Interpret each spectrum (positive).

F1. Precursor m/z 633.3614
strong (>30%): 70.065 [C4H8N+] 72.081 [C4H10N+] 86.097 [C5H12N+] 120.081 [C8H10N+] 185.092 [C8H13N2O3+] 314.150 [C17H20N3O3+]
medium (5-30%): 84.081 [C5H10N+] 129.103 [C6H13N2O+] 167.081 [C8H11N2O2+] 173.129 [C8H17N2O2+] 189.124 [C8H17N2O3+] 217.134 [C13H17N2O+] 245.129 [C14H17N2O2+] 280.167 [C16H24O4+•] 298.177 332.161 [C17H22N3O4+] 399.240 [C22H31N4O3+] 417.250 427.235
weak (<5%): 60.045 [C2H6NO+] 84.045 [C4H6NO+] 157.098 [C7H13N2O2+]
Annotation: C31H49N6O8+; most likely C31H48N6O8 as [M+H]+. No structure assigned. Likely class: Polypeptides. (p = 0.92). Elutes at 3.4 min.
Structure candidates for C31H48N6O8 [M+H]+, most likely first: CC(C)CC(NC(=O)C(CO)NC(=O)C1CCCN1C(=O)C(N)Cc1ccccc1)C(=O)NC(C(=O)NC(C)C(=O)O)C(C)C (in silico): 10%; none of these: 90%

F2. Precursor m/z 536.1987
strong (>30%): 70.066 [C4H8N+] 136.076 [C8H10NO+]
medium (5-30%): 84.044 [C4H6NO+] 86.096 [C5H12N+] 102.055 [C4H8NO2+] 137.996 212.104 [C9H14N3O3+] 240.099 [C10H14N3O4+] 279.097 355.431
weak (<5%): 60.010
Annotation: C23H30N5O10+; most likely C23H29N5O10 as [M+H]+. No structure assigned. Likely class: Polypeptides. (p = 0.91). Elutes at 2.2 min.
Structure candidates for C23H29N5O10 [M+H]+, most likely first: NC(=O)CCC(NC(=O)C1CCC(=O)N1)C(=O)NC(Cc1ccc(O)cc1)C(=O)NC(CC(=O)O)C(=O)O (in silico): 14%; none of these: 86%

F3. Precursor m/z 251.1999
strong (>30%): 67.055 [C5H7+] 81.070 [C6H9+] 95.086 [C7H11+] 109.101 [C8H13+] 121.101 [C9H13+] 135.117 [C10H15+] 251.201 [C16H27O2+ precursor]
medium (5-30%): 79.055 [C6H7+] 84.960 93.070 [C7H9+] 97.065 [C6H9O+] 107.085 [C8H11+] 123.117 [C9H15+] 133.101 [C10H13+] 135.081 [C9H11O+] 137.133 [C10H17+] 145.101 147.116 [C11H15+] 149.096 [C10H13O+] 149.133 [C11H17+] 159.117 163.112 [C11H15O+ loss of C5H12O] 177.128 [C12H17O+ loss of C4H10O] 181.122 [C11H17O2+ loss of C5H10] 205.194
weak (<5%): 53.072
Annotation: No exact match. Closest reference: FA 17:2;O ([M+H-H2O]+ 265.2162), shifted by -14.0157 (-CH2). That gives C16H27O2+. The link is tentative. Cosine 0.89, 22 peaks. Elutes at 5.7 min.

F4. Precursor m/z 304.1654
strong (>30%): 72.081 [C4H10N+] 188.070 [C11H10NO2+] 205.097 [C11H13N2O2+ loss of C5H9NO]
medium (5-30%): 55.055 [C4H7+] 70.065 [C4H8N+] 144.081 [C10H10N+] 146.060 [C9H8NO+] 159.092 [C10H11N2+] 287.138
weak (<5%): 273.991 304.164 [C16H22N3O3+ precursor]
Annotation: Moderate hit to Val-trp, N(C(=O)C(N)C(C)C)C(Cc1c[nH]c2ccccc12)C(=O)O; C16H21N3O3 as [M+H]+. The formula is firmer than the structure. Class: Organic acids and derivatives > Carboxylic acids and derivatives. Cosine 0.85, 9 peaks. Elutes at 2.3 min.

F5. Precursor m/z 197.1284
strong (>30%): 84.044 [C4H6NO+] 86.096 [C5H12N+]
medium (5-30%): 70.065 [C4H8N+] 129.066 [C5H9N2O2+ loss of C5H8] 136.076 [C8H10NO+ loss of C2H7NO] 174.985 197.128 [C10H17N2O2+ precursor]
weak (<5%): 69.070 [C5H9+] 113.964
Annotation: Composition C10H17N2O2+; not identified further. Likely class: Carboxylic acids and derivatives. May be an in-source fragment. (p = 0.98). Elutes at 0.7 min.

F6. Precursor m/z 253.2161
strong (>30%): 57.070 [C4H9+] 67.055 [C5H7+] 81.070 [C6H9+] 95.086 [C7H11+] 109.101 [C8H13+] 127.112 [C8H15O+]
medium (5-30%): 69.070 [C5H9+] 83.086 [C6H11+] 93.070 [C7H9+] 97.101 [C7H13+] 111.081 [C7H11O+] 115.965 123.117 [C9H15+] 217.195 [C16H25+ loss of 2 H2O] 235.206 [C16H27O+ loss of H2O] 253.218 [C16H29O2+ precursor]
weak (<5%): 117.959
Annotation: Composition C16H29O2+; not identified further. Likely class: Fatty Acyls. (p = 1.00). Elutes at 6.5 min.

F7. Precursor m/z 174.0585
strong (>30%): 56.050 [C3H6N+] 61.011 [C2H5S+] 104.053 [C4H10NS+ loss of C3H2O2]
medium (5-30%): 98.060 [C5H8NO+ loss of C2H4OS]
weak (<5%): 146.063 [C6H12NOS+ loss of CO] 150.014
Annotation: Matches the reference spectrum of N-acetyl-dl-methionine. Formula C7H13NO3S, ion [M+H-H2O]+, structure CSCCC(N=C(C)O)C(=O)O. Belongs to Carboxylic acids and derivatives. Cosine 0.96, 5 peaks. Elutes at 2.0 min.

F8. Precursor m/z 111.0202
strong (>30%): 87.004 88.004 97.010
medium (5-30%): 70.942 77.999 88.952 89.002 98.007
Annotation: Unknown. Elutes at 5.8 min.

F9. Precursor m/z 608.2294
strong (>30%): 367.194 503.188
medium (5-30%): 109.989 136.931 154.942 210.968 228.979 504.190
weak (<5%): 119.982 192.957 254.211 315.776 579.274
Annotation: Not annotated. Elutes at 6.0 min.

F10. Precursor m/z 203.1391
strong (>30%): 112.112 [C7H14N+ loss of C2H5NO3] 129.139 [C7H17N2+ loss of C2H2O3]
medium (5-30%): 58.066 [C3H8N+] 72.081 [C4H10N+] 84.081 [C5H10N+] 85.028 [C4H5O2+] 86.096 [C5H12N+] 132.102 [C6H14NO2+ loss of C3H5NO]
weak (<5%): 138.055
Annotation: Composition C9H19N2O3+; not identified further. (p = 1.00). Elutes at 0.7 min.

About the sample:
Species: Mus musculus
Instrument: Q Exactive
Preparation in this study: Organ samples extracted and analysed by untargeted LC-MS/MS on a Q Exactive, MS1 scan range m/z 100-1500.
This injection: material: spleen; sex: female
Project: ABX 3D Mouse Plates 22-28
